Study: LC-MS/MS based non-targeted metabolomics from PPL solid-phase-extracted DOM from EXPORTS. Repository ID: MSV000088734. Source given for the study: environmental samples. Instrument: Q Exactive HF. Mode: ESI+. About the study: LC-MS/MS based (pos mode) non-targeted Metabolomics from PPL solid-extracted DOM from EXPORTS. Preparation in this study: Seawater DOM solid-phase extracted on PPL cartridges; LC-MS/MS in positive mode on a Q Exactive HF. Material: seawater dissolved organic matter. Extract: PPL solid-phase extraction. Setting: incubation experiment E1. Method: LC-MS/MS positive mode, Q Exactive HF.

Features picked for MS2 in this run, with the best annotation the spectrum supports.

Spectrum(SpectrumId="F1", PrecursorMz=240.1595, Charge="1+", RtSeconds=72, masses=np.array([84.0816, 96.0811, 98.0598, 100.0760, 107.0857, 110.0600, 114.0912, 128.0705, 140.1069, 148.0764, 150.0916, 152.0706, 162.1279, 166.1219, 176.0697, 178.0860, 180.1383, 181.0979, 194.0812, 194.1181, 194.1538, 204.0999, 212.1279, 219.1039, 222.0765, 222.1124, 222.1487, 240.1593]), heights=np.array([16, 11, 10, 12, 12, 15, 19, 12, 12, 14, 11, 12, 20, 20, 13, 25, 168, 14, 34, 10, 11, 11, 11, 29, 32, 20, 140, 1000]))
Composition C13H22NO3+; not identified further. (p = 0.98).
Peak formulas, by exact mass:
- m/z 240.1593 C13H22NO3+ precursor
- m/z 222.1487 C13H20NO2+ (loss of H2O)
- m/z 194.1538 C12H20NO+ (loss of CH2O2)
- m/z 194.1181 C11H16NO2+ (loss of C2H6O)
- m/z 180.1383 C11H18NO+ (loss of C2H4O2)
- m/z 178.0860 C10H12NO2+ (loss of C3H10O)
- m/z 162.1279 C11H16N+ (loss of C2H6O3)
- m/z 152.0706 C8H10NO2+ (loss of C5H12O)
- m/z 150.0916 C9H12NO+ (loss of C4H10O2)
- m/z 140.1069 C8H14NO+
- m/z 128.0705 C6H10NO2+
- m/z 114.0912 C6H12NO+
- m/z 110.0600 C6H8NO+
- m/z 107.0857 C8H11+
- m/z 100.0760 C5H10NO+
- m/z 98.0598 C5H8NO+
- m/z 96.0811 C6H10N+
- m/z 84.0816 C5H10N+

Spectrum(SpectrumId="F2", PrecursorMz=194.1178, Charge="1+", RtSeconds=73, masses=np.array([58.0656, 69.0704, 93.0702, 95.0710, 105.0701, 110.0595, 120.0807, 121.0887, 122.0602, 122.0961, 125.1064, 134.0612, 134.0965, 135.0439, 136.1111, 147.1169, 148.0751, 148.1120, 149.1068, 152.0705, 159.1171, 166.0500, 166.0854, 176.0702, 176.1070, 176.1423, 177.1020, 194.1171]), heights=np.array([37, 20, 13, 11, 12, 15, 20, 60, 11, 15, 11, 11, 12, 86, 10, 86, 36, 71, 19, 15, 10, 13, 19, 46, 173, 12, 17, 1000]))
Composition C11H16NO2+; not identified further. (p = 1.00).
Peak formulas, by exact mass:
- m/z 194.1171 C11H16NO2+ precursor
- m/z 176.1070 C11H14NO+ (loss of H2O)
- m/z 152.0705 C8H10NO2+ (loss of C3H6)
- m/z 148.1120 C10H14N+ (loss of CH2O2)
- m/z 135.0439 C8H7O2+ (loss of C3H9N)
- m/z 134.0965 C9H12N+ (loss of C2H4O2)
- m/z 134.0612 C8H8NO+ (loss of C3H8O)
- m/z 122.0961 C8H12N+ (loss of C3H4O2)
- m/z 122.0602 C7H8NO+ (loss of C4H8O)
- m/z 121.0887 C8H11N+•
- m/z 120.0807 C8H10N+ (loss of C3H6O2)
- m/z 110.0595 C6H8NO+ (loss of C5H8O)
- m/z 105.0701 C8H9+ (loss of C3H7NO2)
- m/z 93.0702 C7H9+
- m/z 69.0704 C5H9+
- m/z 58.0656 C3H8N+

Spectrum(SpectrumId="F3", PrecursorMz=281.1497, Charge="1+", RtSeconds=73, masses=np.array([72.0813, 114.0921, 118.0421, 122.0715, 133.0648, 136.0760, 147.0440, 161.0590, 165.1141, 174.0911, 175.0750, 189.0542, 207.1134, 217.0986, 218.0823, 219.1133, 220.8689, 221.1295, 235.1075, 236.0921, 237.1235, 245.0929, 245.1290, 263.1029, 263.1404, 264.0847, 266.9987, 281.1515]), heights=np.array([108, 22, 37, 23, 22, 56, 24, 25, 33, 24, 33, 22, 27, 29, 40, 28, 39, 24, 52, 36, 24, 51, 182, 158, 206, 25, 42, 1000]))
Composition C14H21N2O4+; not identified further. (p = 0.95).
Peak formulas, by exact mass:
- m/z 281.1515 C14H21N2O4+ precursor
- m/z 263.1404 C14H19N2O3+ (loss of H2O)
- m/z 245.1290 C14H17N2O2+ (loss of 2 H2O)
- m/z 237.1235 C12H17N2O3+ (loss of C2H4O)
- m/z 236.0921 C12H14NO4+ (loss of C2H7N)
- m/z 221.1295 C12H17N2O2+ (loss of C2H4O2)
- m/z 219.1133 C12H15N2O2+ (loss of C2H6O2)
- m/z 218.0823 C12H12NO3+ (loss of C2H9NO)
- m/z 217.0986 C12H13N2O2+ (loss of C2H8O2)
- m/z 207.1134 C11H15N2O2+ (loss of C3H6O2)
- m/z 175.0750 C11H11O2+
- m/z 174.0911 C11H12NO+
- m/z 147.0440 C9H7O2+
- m/z 136.0760 C8H10NO+
- m/z 133.0648 C9H9O+
- m/z 118.0421 C8H6O+•
- m/z 114.0921 C6H12NO+
- m/z 72.0813 C4H10N+

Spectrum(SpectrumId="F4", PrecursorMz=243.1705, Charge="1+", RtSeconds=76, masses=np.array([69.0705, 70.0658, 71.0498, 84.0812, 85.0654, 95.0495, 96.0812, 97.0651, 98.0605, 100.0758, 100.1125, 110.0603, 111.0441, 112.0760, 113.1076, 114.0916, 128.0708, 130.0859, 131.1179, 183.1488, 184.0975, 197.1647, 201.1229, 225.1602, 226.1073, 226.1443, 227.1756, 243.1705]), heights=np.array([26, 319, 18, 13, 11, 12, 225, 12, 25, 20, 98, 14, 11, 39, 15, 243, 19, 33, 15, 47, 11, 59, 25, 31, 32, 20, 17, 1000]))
Composition C12H23N2O3+; not identified further. (p = 0.99).
Peak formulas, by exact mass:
- m/z 243.1705 C12H23N2O3+ precursor
- m/z 226.1443 C12H20NO3+ (loss of NH3)
- m/z 225.1602 C12H21N2O2+ (loss of H2O)
- m/z 197.1647 C11H21N2O+ (loss of CH2O2)
- m/z 131.1179 C6H15N2O+
- m/z 130.0859 C6H12NO2+
- m/z 128.0708 C6H10NO2+
- m/z 114.0916 C6H12NO+
- m/z 113.1076 C6H13N2+
- m/z 112.0760 C6H10NO+
- m/z 110.0603 C6H8NO+
- m/z 100.1125 C6H14N+
- m/z 100.0758 C5H10NO+
- m/z 98.0605 C5H8NO+
- m/z 96.0812 C6H10N+
- m/z 84.0812 C5H10N+
- m/z 71.0498 C4H7O+
- m/z 70.0658 C4H8N+
- m/z 69.0705 C5H9+

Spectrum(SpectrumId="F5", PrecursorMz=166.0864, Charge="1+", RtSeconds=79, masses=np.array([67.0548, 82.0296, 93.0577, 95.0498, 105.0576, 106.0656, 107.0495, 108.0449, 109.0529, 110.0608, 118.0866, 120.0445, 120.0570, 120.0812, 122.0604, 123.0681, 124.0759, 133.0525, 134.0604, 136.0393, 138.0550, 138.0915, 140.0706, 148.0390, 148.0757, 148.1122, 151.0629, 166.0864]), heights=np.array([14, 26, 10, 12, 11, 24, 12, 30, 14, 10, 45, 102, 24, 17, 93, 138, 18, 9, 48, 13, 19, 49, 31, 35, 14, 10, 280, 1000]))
Composition C9H12NO2+; not identified further. (p = 1.00).
Peak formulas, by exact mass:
- m/z 166.0864 C9H12NO2+ precursor
- m/z 151.0629 C8H9NO2+•
- m/z 148.0757 C9H10NO+ (loss of H2O)
- m/z 140.0706 C7H10NO2+ (loss of C2H2)
- m/z 138.0915 C8H12NO+ (loss of CO)
- m/z 138.0550 C7H8NO2+ (loss of C2H4)
- m/z 136.0393 C7H6NO2+ (loss of C2H6)
- m/z 134.0604 C8H8NO+ (loss of CH4O)
- m/z 124.0759 C7H10NO+ (loss of C2H2O)
- m/z 123.0681 C7H9NO+•
- m/z 122.0604 C7H8NO+ (loss of C2H4O)
- m/z 120.0812 C8H10N+ (loss of CH2O2)
- m/z 120.0445 C7H6NO+ (loss of C2H6O)
- m/z 108.0449 C6H6NO+ (loss of C3H6O)
- m/z 107.0495 C7H7O+ (loss of C2H5NO)
- m/z 106.0656 C7H8N+ (loss of C2H4O2)
- m/z 95.0498 C6H7O+ (loss of C3H5NO)
- m/z 82.0296 C4H4NO+ (loss of C5H8O)
- m/z 67.0548 C5H7+ (loss of C4H5NO2)

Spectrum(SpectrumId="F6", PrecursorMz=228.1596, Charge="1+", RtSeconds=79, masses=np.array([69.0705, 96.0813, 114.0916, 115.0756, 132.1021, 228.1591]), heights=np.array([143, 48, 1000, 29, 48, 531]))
Composition C12H22NO3+; not identified further. (p = 1.00).
Peak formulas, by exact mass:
- m/z 228.1591 C12H22NO3+ precursor
- m/z 132.1021 C6H14NO2+ (loss of C6H8O)
- m/z 114.0916 C6H12NO+
- m/z 96.0813 C6H10N+
- m/z 69.0705 C5H9+

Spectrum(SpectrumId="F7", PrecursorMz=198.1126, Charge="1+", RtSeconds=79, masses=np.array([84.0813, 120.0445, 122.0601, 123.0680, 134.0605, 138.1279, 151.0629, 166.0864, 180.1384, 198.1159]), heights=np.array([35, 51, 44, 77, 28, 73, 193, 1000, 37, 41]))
Likely formula C10H15NO3 ([M+H]+, ion C10H16NO3+). (p = 0.97).
Peak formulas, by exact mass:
- m/z 166.0864 C9H12NO2+ (loss of CH4O)
- m/z 151.0629 C8H9NO2+•
- m/z 122.0601 C7H8NO+ (loss of C3H8O2)
- m/z 120.0445 C7H6NO+ (loss of C3H10O2)

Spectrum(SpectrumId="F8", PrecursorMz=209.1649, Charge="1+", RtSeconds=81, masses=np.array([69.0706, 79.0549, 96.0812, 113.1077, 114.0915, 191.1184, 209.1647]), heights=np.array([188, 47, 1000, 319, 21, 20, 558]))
Composition C12H21N2O+; not identified further. (p = 0.99).
Peak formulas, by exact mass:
- m/z 209.1647 C12H21N2O+ precursor
- m/z 113.1077 C6H13N2+ (loss of C6H8O)
- m/z 96.0812 C6H10N+
- m/z 79.0549 C6H7+
- m/z 69.0706 C5H9+

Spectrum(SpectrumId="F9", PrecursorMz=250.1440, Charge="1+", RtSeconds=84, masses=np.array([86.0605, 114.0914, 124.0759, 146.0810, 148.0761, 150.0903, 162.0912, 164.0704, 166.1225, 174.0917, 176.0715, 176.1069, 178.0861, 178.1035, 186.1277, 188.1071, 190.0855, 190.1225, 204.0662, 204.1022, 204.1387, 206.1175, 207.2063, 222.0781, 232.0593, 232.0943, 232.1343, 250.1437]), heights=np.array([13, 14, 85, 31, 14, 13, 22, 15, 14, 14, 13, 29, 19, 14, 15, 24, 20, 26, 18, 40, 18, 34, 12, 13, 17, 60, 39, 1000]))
Composition C14H20NO3+; not identified further. (p = 0.98).
Peak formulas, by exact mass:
- m/z 250.1437 C14H20NO3+ precursor
- m/z 232.1343 C14H18NO2+ (loss of H2O)
- m/z 206.1175 C12H16NO2+ (loss of C2H4O)
- m/z 204.1387 C13H18NO+ (loss of CH2O2)
- m/z 204.1022 C12H14NO2+ (loss of C2H6O)
- m/z 190.1225 C12H16NO+ (loss of C2H4O2)
- m/z 188.1071 C12H14NO+ (loss of C2H6O2)
- m/z 186.1277 C13H16N+ (loss of CH2O2 + H2O)
- m/z 178.0861 C10H12NO2+ (loss of C4H8O)
- m/z 176.1069 C11H14NO+ (loss of C3H6O2)
- m/z 176.0715 C10H10NO2+ (loss of C4H10O)
- m/z 174.0917 C11H12NO+ (loss of C3H8O2)
- m/z 166.1225 C10H16NO+ (loss of C4H4O2)
- m/z 164.0704 C9H10NO2+ (loss of C5H10O)
- m/z 162.0912 C10H12NO+ (loss of C4H8O2)
- m/z 148.0761 C9H10NO+
- m/z 146.0810 C6H12NO3+
- m/z 124.0759 C7H10NO+
- m/z 114.0914 C6H12NO+
- m/z 86.0605 C4H8NO+

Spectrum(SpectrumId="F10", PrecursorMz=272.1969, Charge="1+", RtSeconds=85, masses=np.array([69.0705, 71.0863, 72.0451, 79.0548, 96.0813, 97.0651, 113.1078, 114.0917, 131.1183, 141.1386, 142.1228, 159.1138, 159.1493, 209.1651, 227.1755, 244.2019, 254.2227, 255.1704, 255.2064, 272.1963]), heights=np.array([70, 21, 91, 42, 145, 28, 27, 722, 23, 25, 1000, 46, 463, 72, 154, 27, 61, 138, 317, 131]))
Composition C13H26N3O3+; not identified further. (p = 0.91).
Peak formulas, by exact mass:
- m/z 272.1963 C13H26N3O3+ precursor
- m/z 255.1704 C13H23N2O3+ (loss of NH3)
- m/z 227.1755 C12H23N2O2+ (loss of CH3NO)
- m/z 209.1651 C12H21N2O+ (loss of CH5NO2)
- m/z 159.1493 C8H19N2O+
- m/z 159.1138 C7H15N2O2+
- m/z 142.1228 C8H16NO+
- m/z 114.0917 C6H12NO+
- m/z 96.0813 C6H10N+
- m/z 79.0548 C6H7+
- m/z 72.0451 C3H6NO+
- m/z 69.0705 C5H9+

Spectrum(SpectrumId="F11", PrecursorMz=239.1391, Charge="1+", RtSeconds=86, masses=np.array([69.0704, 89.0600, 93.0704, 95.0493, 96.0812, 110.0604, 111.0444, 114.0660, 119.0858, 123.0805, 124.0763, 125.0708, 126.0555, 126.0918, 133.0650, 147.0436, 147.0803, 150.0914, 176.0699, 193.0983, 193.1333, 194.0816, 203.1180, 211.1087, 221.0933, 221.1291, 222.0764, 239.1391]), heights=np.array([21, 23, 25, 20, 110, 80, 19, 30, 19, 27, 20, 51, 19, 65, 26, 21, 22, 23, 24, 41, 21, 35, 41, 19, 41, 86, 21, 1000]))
Composition C12H19N2O3+; not identified further. (p = 0.97).
Peak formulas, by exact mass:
- m/z 239.1391 C12H19N2O3+ precursor
- m/z 221.1291 C12H17N2O2+ (loss of H2O)
- m/z 211.1087 C10H15N2O3+ (loss of C2H4)
- m/z 203.1180 C12H15N2O+ (loss of 2 H2O)
- m/z 194.0816 C10H12NO3+ (loss of C2H7N)
- m/z 193.1333 C11H17N2O+ (loss of CH2O2)
- m/z 193.0983 C10H13N2O2+ (loss of C2H6O)
- m/z 150.0914 C9H12NO+ (loss of C3H7NO2)
- m/z 147.0803 C10H11O+ (loss of C2H8N2O2)
- m/z 147.0436 C9H7O2+ (loss of C3H12N2O)
- m/z 133.0650 C9H9O+
- m/z 126.0918 C7H12NO+
- m/z 126.0555 C6H8NO2+
- m/z 125.0708 C6H9N2O+
- m/z 124.0763 C7H10NO+
- m/z 123.0805 C8H11O+
- m/z 119.0858 C9H11+
- m/z 111.0444 C6H7O2+
- m/z 110.0604 C6H8NO+
- m/z 96.0812 C6H10N+
- m/z 95.0493 C6H7O+
- m/z 93.0704 C7H9+
- m/z 69.0704 C5H9+

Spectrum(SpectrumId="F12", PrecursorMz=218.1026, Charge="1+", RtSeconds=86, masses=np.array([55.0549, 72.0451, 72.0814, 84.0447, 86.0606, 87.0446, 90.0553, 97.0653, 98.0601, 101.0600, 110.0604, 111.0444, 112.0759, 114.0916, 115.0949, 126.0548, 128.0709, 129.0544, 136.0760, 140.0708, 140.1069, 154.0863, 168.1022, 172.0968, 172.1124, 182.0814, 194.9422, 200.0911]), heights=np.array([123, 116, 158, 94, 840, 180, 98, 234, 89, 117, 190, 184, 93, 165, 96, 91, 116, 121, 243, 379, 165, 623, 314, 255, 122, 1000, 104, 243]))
Likely formula C9H15NO5 ([M+H]+, ion C9H16NO5+). (p = 0.94).
Peak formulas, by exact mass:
- m/z 182.0814 C9H12NO3+ (loss of 2 H2O)
- m/z 172.0968 C8H14NO3+ (loss of CH2O2)
- m/z 154.0863 C8H12NO2+ (loss of CH2O2 + H2O)
- m/z 140.1069 C8H14NO+ (loss of CH2O4)
- m/z 140.0708 C7H10NO2+ (loss of C2H6O3)
- m/z 136.0760 C8H10NO+ (loss of CH6O4)
- m/z 129.0544 C6H9O3+ (loss of C3H7NO2)
- m/z 128.0709 C6H10NO2+ (loss of C3H6O3)
- m/z 126.0548 C6H8NO2+ (loss of C3H8O3)
- m/z 114.0916 C6H12NO+
- m/z 112.0759 C6H10NO+
- m/z 111.0444 C6H7O2+
- m/z 110.0604 C6H8NO+
- m/z 101.0600 C5H9O2+
- m/z 98.0601 C5H8NO+
- m/z 97.0653 C6H9O+
- m/z 90.0553 C3H8NO2+
- m/z 87.0446 C4H7O2+
- m/z 86.0606 C4H8NO+
- m/z 84.0447 C4H6NO+
- m/z 72.0814 C4H10N+
- m/z 72.0451 C3H6NO+
- m/z 55.0549 C4H7+

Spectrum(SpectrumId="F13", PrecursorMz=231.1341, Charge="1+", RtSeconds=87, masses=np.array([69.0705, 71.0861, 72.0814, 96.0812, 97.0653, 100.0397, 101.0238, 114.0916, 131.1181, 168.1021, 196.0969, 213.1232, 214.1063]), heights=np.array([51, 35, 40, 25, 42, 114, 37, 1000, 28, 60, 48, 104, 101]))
Composition C10H19N2O4+; not identified further. (p = 1.00).
Peak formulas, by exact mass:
- m/z 213.1232 C10H17N2O3+ (loss of H2O)
- m/z 196.0969 C10H14NO3+ (loss of H2O + NH3)
- m/z 168.1021 C9H14NO2+ (loss of CH5NO2)
- m/z 114.0916 C6H12NO+
- m/z 100.0397 C4H6NO2+
- m/z 97.0653 C6H9O+
- m/z 69.0705 C5H9+
Candidates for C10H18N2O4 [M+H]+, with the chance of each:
- 0.18 4-[(6-amino-6-oxohexyl)amino]-4-oxobutanoic acid, NC(=O)CCCCCNC(=O)CCC(=O)O
- 0.82 something else

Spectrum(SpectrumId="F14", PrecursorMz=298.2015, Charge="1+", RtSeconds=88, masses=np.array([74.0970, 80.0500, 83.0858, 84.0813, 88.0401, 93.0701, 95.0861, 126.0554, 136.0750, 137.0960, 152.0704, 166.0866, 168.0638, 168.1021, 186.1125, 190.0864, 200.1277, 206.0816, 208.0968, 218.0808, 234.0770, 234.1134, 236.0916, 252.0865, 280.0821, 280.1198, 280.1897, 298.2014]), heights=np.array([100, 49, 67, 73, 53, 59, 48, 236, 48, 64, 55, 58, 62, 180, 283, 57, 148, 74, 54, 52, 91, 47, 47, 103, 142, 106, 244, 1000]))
Composition C16H28NO4+; not identified further. (p = 1.00).
Peak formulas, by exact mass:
- m/z 298.2014 C16H28NO4+ precursor
- m/z 186.1125 C9H16NO3+
- m/z 168.1021 C9H14NO2+
- m/z 166.0866 C9H12NO2+
- m/z 152.0704 C8H10NO2+
- m/z 137.0960 C9H13O+
- m/z 126.0554 C6H8NO2+
- m/z 95.0861 C7H11+
- m/z 93.0701 C7H9+
- m/z 88.0401 C3H6NO2+
- m/z 84.0813 C5H10N+
- m/z 83.0858 C6H11+
- m/z 80.0500 C5H6N+
- m/z 74.0970 C4H12N+

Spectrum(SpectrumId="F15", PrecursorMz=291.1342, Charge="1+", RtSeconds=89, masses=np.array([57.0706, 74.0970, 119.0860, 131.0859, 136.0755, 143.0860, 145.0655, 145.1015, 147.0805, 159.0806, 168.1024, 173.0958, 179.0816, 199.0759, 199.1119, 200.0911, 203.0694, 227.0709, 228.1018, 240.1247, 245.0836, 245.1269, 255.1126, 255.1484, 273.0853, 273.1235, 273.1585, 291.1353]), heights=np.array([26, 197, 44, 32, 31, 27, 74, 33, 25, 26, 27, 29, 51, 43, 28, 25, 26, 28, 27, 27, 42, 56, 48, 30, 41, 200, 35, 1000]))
Composition C15H19N2O4+; not identified further. (p = 0.98).
Peak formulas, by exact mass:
- m/z 291.1353 C15H19N2O4+ precursor
- m/z 273.1235 C15H17N2O3+ (loss of H2O)
- m/z 228.1018 C14H14NO2+ (loss of CH5NO2)
- m/z 227.0709 C14H11O3+ (loss of CH8N2O)
- m/z 199.1119 C14H15O+ (loss of CH4N2O3)
- m/z 199.0759 C13H11O2+ (loss of C2H8N2O2)
- m/z 179.0816 C9H11N2O2+
- m/z 173.0958 C12H13O+
- m/z 168.1024 C9H14NO2+
- m/z 159.0806 C11H11O+
- m/z 147.0805 C10H11O+
- m/z 145.1015 C11H13+
- m/z 145.0655 C10H9O+
- m/z 143.0860 C11H11+
- m/z 136.0755 C8H10NO+
- m/z 131.0859 C10H11+
- m/z 119.0860 C9H11+
- m/z 74.0970 C4H12N+
- m/z 57.0706 C4H9+

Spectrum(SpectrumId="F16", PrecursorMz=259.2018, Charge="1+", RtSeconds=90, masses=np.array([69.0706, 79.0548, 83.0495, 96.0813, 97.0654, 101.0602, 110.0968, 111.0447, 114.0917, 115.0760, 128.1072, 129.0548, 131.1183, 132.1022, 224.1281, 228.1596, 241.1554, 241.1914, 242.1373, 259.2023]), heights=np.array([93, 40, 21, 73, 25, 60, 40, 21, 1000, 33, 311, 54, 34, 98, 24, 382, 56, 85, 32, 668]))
Likely formula C13H26N2O3 ([M+H]+, ion C13H27N2O3+). Likely class: Fatty Acyls. (p = 0.99).
Peak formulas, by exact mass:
- m/z 259.2023 C13H27N2O3+ precursor
- m/z 241.1914 C13H25N2O2+ (loss of H2O)
- m/z 228.1596 C12H22NO3+ (loss of CH5N)
- m/z 132.1022 C6H14NO2+
- m/z 129.0548 C6H9O3+
- m/z 128.1072 C7H14NO+
- m/z 114.0917 C6H12NO+
- m/z 110.0968 C7H12N+
- m/z 101.0602 C5H9O2+
- m/z 96.0813 C6H10N+
- m/z 79.0548 C6H7+
- m/z 69.0706 C5H9+

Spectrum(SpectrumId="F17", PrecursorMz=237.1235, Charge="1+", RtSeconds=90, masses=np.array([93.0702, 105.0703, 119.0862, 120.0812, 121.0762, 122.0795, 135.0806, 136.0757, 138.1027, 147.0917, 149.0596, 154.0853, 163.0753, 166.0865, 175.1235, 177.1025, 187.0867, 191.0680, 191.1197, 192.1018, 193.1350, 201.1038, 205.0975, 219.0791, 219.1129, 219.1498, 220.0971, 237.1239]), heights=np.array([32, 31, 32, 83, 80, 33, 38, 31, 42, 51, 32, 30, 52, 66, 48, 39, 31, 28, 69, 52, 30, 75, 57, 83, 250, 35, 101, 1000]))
Composition C12H17N2O3+; not identified further. (p = 0.99).
Peak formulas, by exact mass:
- m/z 237.1239 C12H17N2O3+ precursor
- m/z 220.0971 C12H14NO3+ (loss of NH3)
- m/z 219.1129 C12H15N2O2+ (loss of H2O)
- m/z 205.0975 C11H13N2O2+ (loss of CH4O)
- m/z 201.1038 C12H13N2O+ (loss of 2 H2O)
- m/z 193.1350 C11H17N2O+ (loss of CO2)
- m/z 192.1018 C11H14NO2+ (loss of CH3NO)
- m/z 187.0867 C11H11N2O+ (loss of CH6O2)
- m/z 177.1025 C10H13N2O+ (loss of C2H4O2)
- m/z 175.1235 C11H15N2+ (loss of CH2O3)
- m/z 166.0865 C9H12NO2+ (loss of C3H5NO)
- m/z 163.0753 C10H11O2+ (loss of C2H6N2O)
- m/z 149.0596 C9H9O2+ (loss of C3H8N2O)
- m/z 147.0917 C9H11N2+ (loss of C3H6O3)
- m/z 136.0757 C8H10NO+
- m/z 135.0806 C9H11O+
- m/z 121.0762 C7H9N2+
- m/z 120.0812 C8H10N+
- m/z 119.0862 C9H11+
- m/z 105.0703 C8H9+
- m/z 93.0702 C7H9+

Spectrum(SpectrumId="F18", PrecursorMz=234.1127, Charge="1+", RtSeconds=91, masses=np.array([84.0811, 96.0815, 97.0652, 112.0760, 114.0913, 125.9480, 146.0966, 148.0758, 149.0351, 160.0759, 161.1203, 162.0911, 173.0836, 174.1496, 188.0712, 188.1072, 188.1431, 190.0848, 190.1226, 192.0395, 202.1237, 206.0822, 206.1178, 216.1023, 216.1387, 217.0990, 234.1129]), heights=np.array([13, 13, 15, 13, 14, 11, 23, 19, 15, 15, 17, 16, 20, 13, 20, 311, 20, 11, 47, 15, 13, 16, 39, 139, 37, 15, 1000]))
Composition C13H16NO3+; not identified further. (p = 1.00).
Peak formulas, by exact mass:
- m/z 234.1129 C13H16NO3+ precursor
- m/z 216.1023 C13H14NO2+ (loss of H2O)
- m/z 206.1178 C12H16NO2+ (loss of CO)
- m/z 206.0822 C11H12NO3+ (loss of C2H4)
- m/z 190.1226 C12H16NO+ (loss of CO2)
- m/z 188.1072 C12H14NO+ (loss of CH2O2)
- m/z 188.0712 C11H10NO2+ (loss of C2H6O)
- m/z 162.0911 C10H12NO+ (loss of C3H4O2)
- m/z 160.0759 C10H10NO+ (loss of C3H6O2)
- m/z 148.0758 C9H10NO+ (loss of C4H6O2)
- m/z 146.0966 C10H12N+ (loss of C3H4O3)
- m/z 114.0913 C6H12NO+
- m/z 112.0760 C6H10NO+
- m/z 97.0652 C6H9O+
- m/z 96.0815 C6H10N+
- m/z 84.0811 C5H10N+

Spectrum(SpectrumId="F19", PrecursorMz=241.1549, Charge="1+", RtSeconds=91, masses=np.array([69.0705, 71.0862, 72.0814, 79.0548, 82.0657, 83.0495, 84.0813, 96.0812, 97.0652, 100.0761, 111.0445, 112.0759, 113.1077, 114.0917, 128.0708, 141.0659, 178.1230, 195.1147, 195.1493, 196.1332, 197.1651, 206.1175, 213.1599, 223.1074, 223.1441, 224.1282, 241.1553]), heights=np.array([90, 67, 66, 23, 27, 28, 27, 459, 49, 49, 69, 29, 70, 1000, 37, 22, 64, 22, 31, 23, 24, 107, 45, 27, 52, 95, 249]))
Composition C12H21N2O3+; not identified further. May be an in-source fragment. (p = 1.00).
Peak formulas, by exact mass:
- m/z 241.1553 C12H21N2O3+ precursor
- m/z 224.1282 C12H18NO3+ (loss of NH3)
- m/z 223.1441 C12H19N2O2+ (loss of H2O)
- m/z 213.1599 C11H21N2O2+ (loss of CO)
- m/z 206.1175 C12H16NO2+ (loss of H2O + NH3)
- m/z 178.1230 C11H16NO+ (loss of CH5NO2)
- m/z 114.0917 C6H12NO+
- m/z 113.1077 C6H13N2+
- m/z 111.0445 C6H7O2+
- m/z 100.0761 C5H10NO+
- m/z 97.0652 C6H9O+
- m/z 96.0812 C6H10N+
- m/z 72.0814 C4H10N+
- m/z 71.0862 C5H11+
- m/z 69.0705 C5H9+

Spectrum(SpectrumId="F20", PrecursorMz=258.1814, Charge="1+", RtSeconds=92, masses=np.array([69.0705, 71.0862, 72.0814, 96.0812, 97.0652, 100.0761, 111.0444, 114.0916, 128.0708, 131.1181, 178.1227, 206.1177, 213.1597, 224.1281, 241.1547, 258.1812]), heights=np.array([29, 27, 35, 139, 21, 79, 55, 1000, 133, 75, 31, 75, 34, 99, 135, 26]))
Composition C12H24N3O3+; not identified further. Likely class: Fatty Acyls. (p = 1.00).
Peak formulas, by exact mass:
- m/z 258.1812 C12H24N3O3+ precursor
- m/z 241.1547 C12H21N2O3+ (loss of NH3)
- m/z 131.1181 C6H15N2O+
- m/z 128.0708 C6H10NO2+
- m/z 114.0916 C6H12NO+
- m/z 111.0444 C6H7O2+
- m/z 100.0761 C5H10NO+
- m/z 96.0812 C6H10N+

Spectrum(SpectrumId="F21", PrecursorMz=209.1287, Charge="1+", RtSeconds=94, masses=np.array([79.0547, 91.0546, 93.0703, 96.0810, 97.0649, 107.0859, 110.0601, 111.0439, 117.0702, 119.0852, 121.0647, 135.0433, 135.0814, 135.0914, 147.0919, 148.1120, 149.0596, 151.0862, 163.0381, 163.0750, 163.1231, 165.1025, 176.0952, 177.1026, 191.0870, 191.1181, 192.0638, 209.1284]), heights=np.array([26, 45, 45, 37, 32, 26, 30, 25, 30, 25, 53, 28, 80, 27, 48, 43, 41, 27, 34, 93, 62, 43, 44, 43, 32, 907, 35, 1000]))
Composition C11H17N2O2+; not identified further. (p = 0.99).
Peak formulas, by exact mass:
- m/z 209.1284 C11H17N2O2+ precursor
- m/z 191.1181 C11H15N2O+ (loss of H2O)
- m/z 177.1026 C10H13N2O+ (loss of CH4O)
- m/z 165.1025 C9H13N2O+ (loss of C2H4O)
- m/z 163.1231 C10H15N2+ (loss of CH2O2)
- m/z 163.0750 C10H11O2+ (loss of CH6N2)
- m/z 149.0596 C9H9O2+ (loss of C2H8N2)
- m/z 148.1120 C10H14N+ (loss of CH3NO2)
- m/z 147.0919 C9H11N2+ (loss of C2H6O2)
- m/z 135.0814 C9H11O+ (loss of C2H6N2O)
- m/z 121.0647 C8H9O+ (loss of C3H8N2O)
- m/z 96.0810 C6H10N+
- m/z 93.0703 C7H9+
- m/z 91.0546 C7H7+

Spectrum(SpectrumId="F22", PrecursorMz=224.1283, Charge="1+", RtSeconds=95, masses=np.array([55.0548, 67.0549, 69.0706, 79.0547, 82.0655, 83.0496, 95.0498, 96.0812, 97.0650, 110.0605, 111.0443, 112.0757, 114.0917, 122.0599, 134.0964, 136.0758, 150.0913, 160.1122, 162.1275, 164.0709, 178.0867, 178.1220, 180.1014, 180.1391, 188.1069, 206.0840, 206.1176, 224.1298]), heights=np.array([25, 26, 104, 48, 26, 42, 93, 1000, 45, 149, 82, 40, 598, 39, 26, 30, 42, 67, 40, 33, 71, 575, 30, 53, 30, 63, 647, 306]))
Composition C12H18NO3+; not identified further. (p = 1.00).
Peak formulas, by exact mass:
- m/z 224.1298 C12H18NO3+ precursor
- m/z 206.1176 C12H16NO2+ (loss of H2O)
- m/z 180.1391 C11H18NO+ (loss of CO2)
- m/z 178.0867 C10H12NO2+ (loss of C2H6O)
- m/z 162.1275 C11H16N+ (loss of CH2O3)
- m/z 160.1122 C11H14N+ (loss of CH2O2 + H2O)
- m/z 150.0913 C9H12NO+ (loss of C3H6O2)
- m/z 114.0917 C6H12NO+
- m/z 111.0443 C6H7O2+
- m/z 110.0605 C6H8NO+
- m/z 97.0650 C6H9O+
- m/z 96.0812 C6H10N+
- m/z 95.0498 C6H7O+
- m/z 83.0496 C5H7O+
- m/z 79.0547 C6H7+
- m/z 69.0706 C5H9+
